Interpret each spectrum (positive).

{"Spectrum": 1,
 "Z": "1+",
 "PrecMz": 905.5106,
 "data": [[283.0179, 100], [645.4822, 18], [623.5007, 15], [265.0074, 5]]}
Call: Lipid PI 38:6 (C47H79O13P, [M+Na]+); chains and positions are not fixed. Elutes at 35.6 min.
Assigned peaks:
m/z 283.0179 C6H13NaO9P+
m/z 265.0074 C6H11NaO8P+

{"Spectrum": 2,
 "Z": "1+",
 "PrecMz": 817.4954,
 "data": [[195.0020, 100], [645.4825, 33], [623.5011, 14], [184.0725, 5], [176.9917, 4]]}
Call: Tentative composition C44H75NaO10P+. Elutes at 36.4 min.
Assigned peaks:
m/z 195.0020 C3H9NaO6P+
m/z 176.9917 C3H7NaO5P+

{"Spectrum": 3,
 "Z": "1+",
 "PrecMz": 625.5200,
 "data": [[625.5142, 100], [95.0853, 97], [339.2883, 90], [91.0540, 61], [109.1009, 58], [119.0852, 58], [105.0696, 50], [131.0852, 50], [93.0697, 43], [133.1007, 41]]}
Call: Ion C41H69O4+, likely [M+H-H2O]+ of C41H70O5; structure open. Elutes at 37.5 min.
Assigned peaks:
m/z 625.5142 precursor
m/z 339.2883 C21H39O3+
m/z 133.1007 C10H13+
m/z 131.0852 C10H11+
m/z 119.0852 C9H11+
m/z 109.1009 C8H13+
m/z 105.0696 C8H9+
m/z 95.0853 C7H11+
m/z 93.0697 C7H9+
m/z 91.0540 C7H7+

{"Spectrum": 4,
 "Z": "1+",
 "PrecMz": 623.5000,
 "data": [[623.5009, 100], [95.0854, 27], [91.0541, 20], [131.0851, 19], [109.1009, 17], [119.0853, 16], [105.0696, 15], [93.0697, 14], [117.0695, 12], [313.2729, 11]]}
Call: Ion C41H67O4+, likely [M+H-H2O]+ of C41H68O5; structure open. Class: Glycerolipids. Elutes at 38.1 min.
Assigned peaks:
m/z 623.5009 precursor
m/z 313.2729 C19H37O3+
m/z 131.0851 C10H11+
m/z 119.0853 C9H11+
m/z 117.0695 C9H9+
m/z 109.1009 C8H13+
m/z 105.0696 C8H9+
m/z 95.0854 C7H11+
m/z 93.0697 C7H9+
m/z 91.0541 C7H7+

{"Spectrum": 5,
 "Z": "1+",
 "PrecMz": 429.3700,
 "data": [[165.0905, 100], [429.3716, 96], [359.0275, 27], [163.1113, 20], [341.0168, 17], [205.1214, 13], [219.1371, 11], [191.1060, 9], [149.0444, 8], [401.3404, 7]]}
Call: Composition C29H49O2+; not identified further. Elutes at 39.5 min.
Chance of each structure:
Cc1c(C)c2c(c(C)c1O)C=CC(C)(CCCC(C)CCCC(C)CCCC(C)C)O2 as [M+H]+: 12%
Tocopherylquinone, CC1=C(C)C(=O)C(CCC(C)(O)CCCC(C)CCCC(C)CCCC(C)C)=C(C)C1=O as [M+H-H2O]+: 9%
Cc1c(C)c2c(c(C)c1O)CCC(C)(CCCC(C)CCCC(C)CCCC(C)(C)O)O2 as [M+H-H2O]+: 4%
13-hydroxy-alpha-tocopherol, Cc1c(C)c2c(c(C)c1O)CCC(C)(CCCC(C)CCCC(C)CCCC(C)CO)O2 as [M+H-H2O]+: 3%
not listed: 72%
Assigned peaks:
m/z 429.3716 precursor
m/z 401.3404 C27H45O2+
m/z 219.1371 C14H19O2+
m/z 205.1214 C13H17O2+
m/z 191.1060 C12H15O2+
m/z 165.0905 C10H13O2+
m/z 163.1113 C11H15O+

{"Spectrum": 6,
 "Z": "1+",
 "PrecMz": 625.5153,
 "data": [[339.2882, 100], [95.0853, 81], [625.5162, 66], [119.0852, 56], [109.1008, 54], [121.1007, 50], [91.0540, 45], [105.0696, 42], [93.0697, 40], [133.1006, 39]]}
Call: Ion C41H69O4+, likely [M+H-H2O]+ of C41H70O5; structure open. Elutes at 39.6 min.
Assigned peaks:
m/z 625.5162 precursor
m/z 339.2882 C21H39O3+
m/z 133.1006 C10H13+
m/z 121.1007 C9H13+
m/z 119.0852 C9H11+
m/z 109.1008 C8H13+
m/z 105.0696 C8H9+
m/z 95.0853 C7H11+
m/z 93.0697 C7H9+
m/z 91.0540 C7H7+

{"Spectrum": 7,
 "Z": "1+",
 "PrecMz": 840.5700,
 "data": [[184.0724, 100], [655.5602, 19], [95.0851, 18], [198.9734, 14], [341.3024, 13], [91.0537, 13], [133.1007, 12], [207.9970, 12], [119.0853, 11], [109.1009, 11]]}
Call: Ion C46H83NO10P+, likely [M+H]+ of C46H82NO10P; structure open. Elutes at 40.0 min.
Assigned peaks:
m/z 341.3024 C21H41O3+
m/z 184.0724 C5H15NO4P+
m/z 133.1007 C10H13+
m/z 119.0853 C9H11+
m/z 109.1009 C8H13+
m/z 95.0851 C7H11+
m/z 91.0537 C7H7+

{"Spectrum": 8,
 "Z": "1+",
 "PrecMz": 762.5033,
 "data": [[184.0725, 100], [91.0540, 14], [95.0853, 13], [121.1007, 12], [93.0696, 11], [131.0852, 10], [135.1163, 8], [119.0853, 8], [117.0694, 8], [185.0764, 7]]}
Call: Composition C43H73NO8P+; not identified further. Class: Glycerophospholipids. Elutes at 43.5 min.
Assigned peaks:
m/z 184.0725 C5H15NO4P+
m/z 135.1163 C10H15+
m/z 131.0852 C10H11+
m/z 121.1007 C9H13+
m/z 119.0853 C9H11+
m/z 117.0694 C9H9+
m/z 95.0853 C7H11+
m/z 93.0696 C7H9+
m/z 91.0540 C7H7+

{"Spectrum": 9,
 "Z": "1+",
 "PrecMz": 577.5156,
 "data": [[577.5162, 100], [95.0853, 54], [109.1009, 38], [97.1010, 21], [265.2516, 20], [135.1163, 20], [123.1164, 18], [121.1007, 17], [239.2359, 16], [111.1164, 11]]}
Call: Composition C37H69O4+; not identified further. Elutes at 44.0 min.
Assigned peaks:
m/z 577.5162 precursor
m/z 265.2516 C18H33O+
m/z 239.2359 C16H31O+
m/z 135.1163 C10H15+
m/z 123.1164 C9H15+
m/z 121.1007 C9H13+
m/z 111.1164 C8H15+
m/z 109.1009 C8H13+
m/z 97.1010 C7H13+
m/z 95.0853 C7H11+

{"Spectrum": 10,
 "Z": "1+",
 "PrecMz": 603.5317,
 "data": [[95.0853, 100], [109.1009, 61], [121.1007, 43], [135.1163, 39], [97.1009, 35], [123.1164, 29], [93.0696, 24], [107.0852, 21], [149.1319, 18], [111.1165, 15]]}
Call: Ion C39H71O4+, likely [M+H-H2O]+ of C39H72O5; structure open. Elutes at 44.7 min.
Assigned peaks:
m/z 149.1319 C11H17+
m/z 135.1163 C10H15+
m/z 123.1164 C9H15+
m/z 121.1007 C9H13+
m/z 111.1165 C8H15+
m/z 109.1009 C8H13+
m/z 107.0852 C8H11+
m/z 97.1009 C7H13+
m/z 95.0853 C7H11+
m/z 93.0696 C7H9+

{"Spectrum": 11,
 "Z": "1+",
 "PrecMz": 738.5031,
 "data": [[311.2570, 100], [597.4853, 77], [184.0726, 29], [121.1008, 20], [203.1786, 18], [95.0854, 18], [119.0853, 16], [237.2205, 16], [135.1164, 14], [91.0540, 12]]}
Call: Composition C41H73NO8P+; not identified further. Class: Glycerophospholipids. Elutes at 44.9 min.
Assigned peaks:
m/z 597.4853 C39H65O4+
m/z 311.2570 C19H35O3+
m/z 237.2205 C16H29O+
m/z 203.1786 C15H23+
m/z 184.0726 C5H15NO4P+
m/z 135.1164 C10H15+
m/z 121.1008 C9H13+
m/z 119.0853 C9H11+
m/z 95.0854 C7H11+
m/z 91.0540 C7H7+

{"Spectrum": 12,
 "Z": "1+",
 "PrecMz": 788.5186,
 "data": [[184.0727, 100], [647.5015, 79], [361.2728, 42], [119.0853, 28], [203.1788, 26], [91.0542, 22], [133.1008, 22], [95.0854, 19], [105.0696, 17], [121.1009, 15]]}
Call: Composition C45H75NO8P+; not identified further. Elutes at 45.7 min.
Assigned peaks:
m/z 647.5015 C43H67O4+
m/z 361.2728 C23H37O3+
m/z 203.1788 C15H23+
m/z 184.0727 C5H15NO4P+
m/z 133.1008 C10H13+
m/z 121.1009 C9H13+
m/z 119.0853 C9H11+
m/z 105.0696 C8H9+
m/z 95.0854 C7H11+
m/z 91.0542 C7H7+

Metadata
Sample origin: Mus musculus
Mass spectrometer: LTQ Orbitrap Velos
Preparation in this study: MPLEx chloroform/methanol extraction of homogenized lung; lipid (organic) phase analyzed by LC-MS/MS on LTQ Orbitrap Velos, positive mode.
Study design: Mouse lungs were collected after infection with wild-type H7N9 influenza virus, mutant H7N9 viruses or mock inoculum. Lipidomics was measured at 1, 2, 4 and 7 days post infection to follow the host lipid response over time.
Material: lung
Method: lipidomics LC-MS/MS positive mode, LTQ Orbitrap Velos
Time: 2 days
Study: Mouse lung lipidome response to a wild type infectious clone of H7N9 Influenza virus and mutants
Tags: omics, lipidomics, H7N9
